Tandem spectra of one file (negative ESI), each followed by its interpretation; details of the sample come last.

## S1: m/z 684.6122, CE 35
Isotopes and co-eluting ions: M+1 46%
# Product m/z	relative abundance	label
267.2312	9	C17H31O2-
338.3408	5	C22H44NO-
339.3245	7	C22H43O2-
380.3513	6	C24H46NO2-
382.3668	14	C24H48NO2-
394.3667	11	C25H48NO2-
505.3181	5
506.3200	14
602.5847	4	C40H76NO2- loss of CH6O4
638.4167	9
638.6064	100	C40H80NO4- loss of CH2O2
Call: The ion is C41H82NO6-. Likely class: Sphingolipids. Observed at 9.6 min.

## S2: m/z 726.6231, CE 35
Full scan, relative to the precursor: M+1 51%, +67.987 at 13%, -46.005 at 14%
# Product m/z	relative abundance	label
112.9857	5
253.2171	3
337.3485	17	C23H45O-
383.3544	11
426.3958	10	C26H52NO3-
438.3969	6	C27H52NO3-
680.6230	100	C42H82NO5- loss of CH2O2
Call: The ion is C43H84NO7-. Likely class: Sphingolipids. Observed at 9.6 min.

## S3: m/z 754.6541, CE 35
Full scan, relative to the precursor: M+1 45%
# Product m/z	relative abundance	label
225.2211	3
365.3768	12	C25H49O-
678.6375	3
708.6481	100	C44H86NO5- loss of CH2O2
Call: The ion is C45H88NO7-. Likely class: Sphingolipids. Observed at 9.8 min.

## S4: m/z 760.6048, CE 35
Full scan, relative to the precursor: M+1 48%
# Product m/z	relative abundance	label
112.9849	100	C2H2NaO4-
139.0062	12
Call: The ion is C44H83NNaO7-. This ion alone may not settle the call. Observed at 9.9 min.

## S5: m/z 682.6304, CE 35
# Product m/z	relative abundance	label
93.9661	5
255.2316	10	C16H31O2-
267.2326	7	C17H31O2-
337.3462	22	C23H45O-
365.3402	5	C24H45O2-
383.3510	16	C24H47O3-
395.0979	5
426.3940	10	C26H52NO3-
438.3927	8	C27H52NO3-
538.8100	5
682.6335	100	C42H84NO5- precursor
Call: The ion is C42H84NO5-. Observed at 9.9 min.

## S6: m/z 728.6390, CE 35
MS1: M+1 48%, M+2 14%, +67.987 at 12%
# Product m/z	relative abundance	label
255.2335	4
267.2334	4	C17H31O2-
337.3484	15	C23H45O-
383.3542	14
426.3964	8	C26H52NO3-
438.3966	6	C27H52NO3-
682.6380	100	C42H84NO5- loss of CH2O2
Call: The ion is C43H86NO7-. Observed at 9.9 min.

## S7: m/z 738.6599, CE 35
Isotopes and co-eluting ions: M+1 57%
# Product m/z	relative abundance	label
91.1249	3
138.8893	4
166.2064	5
301.6879	6
337.7452	6
378.1341	6
392.3873	9	C26H50NO-
393.3730	6	C26H49O2-
396.8180	6
399.3530	6
448.4122	6	C29H54NO2-
455.3438	6
692.6538	100	C44H86NO4- loss of CH2O2
Call: The ion is C45H88NO6-. Observed at 10.1 min.

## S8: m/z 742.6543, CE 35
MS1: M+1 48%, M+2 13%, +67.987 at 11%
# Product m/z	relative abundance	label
323.3304	3
337.3453	4
351.3612	8	C24H47O-
369.3351	3
397.3661	7	C25H49O3-
440.4082	3
452.4080	3
696.6478	100	C43H86NO5- loss of CH2O2
Call: The ion is C44H88NO7-. Observed at 10.1 min.

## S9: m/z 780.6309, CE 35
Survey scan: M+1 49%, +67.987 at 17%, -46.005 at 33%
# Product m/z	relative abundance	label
105.0947	4
112.9849	100	C2H2NaO4-
142.9770	4
148.0716	5
155.1275	4
213.8671	5
242.9179	6
304.9122	11
320.9535	6
334.9958	6
435.6741	6
532.0895	6
777.3455	6
Call: The ion is C44H87NNaO8-. This ion alone may not settle the call. Observed at 10.2 min.

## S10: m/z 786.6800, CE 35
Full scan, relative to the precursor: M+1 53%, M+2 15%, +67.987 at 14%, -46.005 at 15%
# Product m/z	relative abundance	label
118.0502	6	C4H8NO3-
130.0501	6	C5H8NO3-
295.2625	5	C19H35O2-
402.3202	26	C22H44NO5-
740.6747	100	C45H90NO6- loss of CH2O2
Call: The ion is C46H92NO8-. Observed at 10.2 min.

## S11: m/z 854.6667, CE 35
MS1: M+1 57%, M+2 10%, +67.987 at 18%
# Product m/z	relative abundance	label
90.0005	4
112.9849	100	C2H2NaO4-
174.9093	7
250.9613	9
359.0107	9
365.2810	8
483.2885	10	C24H44NaO8-
499.5824	8
740.6741	41	C45H90NO6- loss of C2H3NaO4
Call: The ion is C47H93NNaO10-. This ion alone may not settle the call. Observed at 10.2 min.

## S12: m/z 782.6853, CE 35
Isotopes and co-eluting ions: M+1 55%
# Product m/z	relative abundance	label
175.0215	4
185.9330	4
237.8759	4
246.1623	4
281.8029	4
295.2811	4
365.3765	9	C25H49O-
442.8834	4
736.6802	100	C46H90NO5- loss of CH2O2
757.1403	5
Call: The ion is C47H92NO7-. Observed at 10.3 min.

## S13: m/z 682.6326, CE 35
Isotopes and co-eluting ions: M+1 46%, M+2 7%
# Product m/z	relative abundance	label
98.8722	8
138.9551	7
148.8123	10
216.9583	8
248.8787	8
312.1165	8
345.1566	9
354.1358	8
357.7253	10
378.3762	9	C25H48NO-
588.6053	13	C40H78NO- loss of C2H6O4
597.3525	8
632.7131	8
636.6272	100	C41H82NO3- loss of CH2O2
Call: The ion is C42H84NO5-. Likely class: Sphingolipids. Observed at 10.4 min.

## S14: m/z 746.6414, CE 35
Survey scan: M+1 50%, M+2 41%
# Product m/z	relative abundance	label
337.3460	10	C23H45O-
383.3515	9	C24H47O3-
426.3929	5	C26H52NO3-
438.3936	4
710.6644	100	C44H88NO5- loss of HCl
746.6411	67	C44H89ClNO5- precursor
Call: [M+Cl]- of Cer 44:0;O4, C44H89NO5. Observed at 10.4 min.

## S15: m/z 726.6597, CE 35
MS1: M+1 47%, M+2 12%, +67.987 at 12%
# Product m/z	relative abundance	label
267.2336	9	C17H31O2-
380.3907	6	C25H50NO-
381.3748	6	C25H49O2-
406.4059	4
408.3859	4
422.4019	7	C27H52NO2-
424.4173	13	C27H54NO2-
436.4175	13	C28H54NO2-
644.6359	4
680.6591	100	C43H86NO4- loss of CH2O2
Call: C44H88NO6-; most likely C43H87NO4 as [M+HCOO]-. No structure assigned. Observed at 10.4 min.

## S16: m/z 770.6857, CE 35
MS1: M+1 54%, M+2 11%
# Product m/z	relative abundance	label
283.2622	3
351.3612	13	C24H47O-
397.3663	9	C25H49O3-
440.4086	5	C27H54NO3-
452.4088	3
724.6793	100	C45H90NO5- loss of CH2O2
Call: The ion is C46H92NO7-. Likely class: Sphingolipids. Observed at 10.7 min.

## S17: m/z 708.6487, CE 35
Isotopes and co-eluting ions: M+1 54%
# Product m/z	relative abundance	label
109.8445	4
164.9274	6
174.9564	4
232.9141	5
237.2225	4	C16H29O-
296.2658	3
302.1526	3
363.3629	6	C25H47O-
392.3911	10	C26H50NO-
406.4064	15	C27H52NO-
469.7064	4
632.6365	4	C42H82NO2- loss of C2H4O3
662.6484	100	C43H84NO3- loss of CH2O2
682.5446	3
Call: The ion is C44H86NO5-. Likely class: Sphingolipids. Observed at 10.7 min.

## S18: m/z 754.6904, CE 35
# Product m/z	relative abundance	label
171.9027	5
295.2625	8	C19H35O2-
330.7071	5
381.3707	6	C25H49O2-
424.4145	11	C27H54NO2-
436.4155	7	C28H54NO2-
494.7443	5
515.3929	5
544.4892	5	C32H66NO5-
628.5231	7
672.6602	6	C45H86NO2- loss of CH6O4
708.6849	100	C45H90NO4- loss of CH2O2
719.4897	5
747.7857	5
Call: The ion is C46H92NO6-. Observed at 10.9 min.

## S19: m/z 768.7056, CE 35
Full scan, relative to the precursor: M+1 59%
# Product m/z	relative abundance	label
251.0643	4
295.2622	5	C19H35O2-
367.3562	5	C24H47O2-
394.4014	6	C26H52NO-
395.3883	5	C26H51O2-
410.4006	7	C26H52NO2-
422.3973	4	C27H52NO2-
436.4149	4
438.4299	12	C28H56NO2-
450.4288	12	C29H56NO2-
548.2958	4
562.2352	3
675.4304	4
722.7004	100	C46H92NO4- loss of CH2O2
Call: The ion is C47H94NO6-. Observed at 11.1 min.

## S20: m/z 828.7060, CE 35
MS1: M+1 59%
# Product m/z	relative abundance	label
254.2475	11	C16H32NO-
296.2577	19	C18H34NO2-
483.4182	5	C33H55O2-
782.6995	100	C51H92NO4- loss of CH2O2
828.7042	11	C52H94NO6- precursor
Call: The ion is C52H94NO6-. Likely class: Prenol lipids. Observed at 11.2 min.

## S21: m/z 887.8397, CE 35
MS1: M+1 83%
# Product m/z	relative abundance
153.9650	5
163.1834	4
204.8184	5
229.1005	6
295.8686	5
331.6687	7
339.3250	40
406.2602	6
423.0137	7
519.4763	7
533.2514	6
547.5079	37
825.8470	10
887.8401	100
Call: No annotation. Observed at 11.3 min.

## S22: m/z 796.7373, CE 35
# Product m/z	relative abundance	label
323.3301	7	C22H43O-
394.3664	3
398.3975	4	C25H52NO2-
750.6517	3
750.7310	100	C48H96NO4- loss of CH2O2
760.6113	4
Call: The ion is C49H98NO6-. Observed at 11.4 min.

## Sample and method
Species: Homo sapiens
MS platform: Obitrap ID-X Tribrid
Decomposition stage: Skeletonised
Time: 834 days post-mortem
Material: tibial bone
Clinical group: deceased body donor
Method: HILIC, negative ESI, metabolomics
Dataset: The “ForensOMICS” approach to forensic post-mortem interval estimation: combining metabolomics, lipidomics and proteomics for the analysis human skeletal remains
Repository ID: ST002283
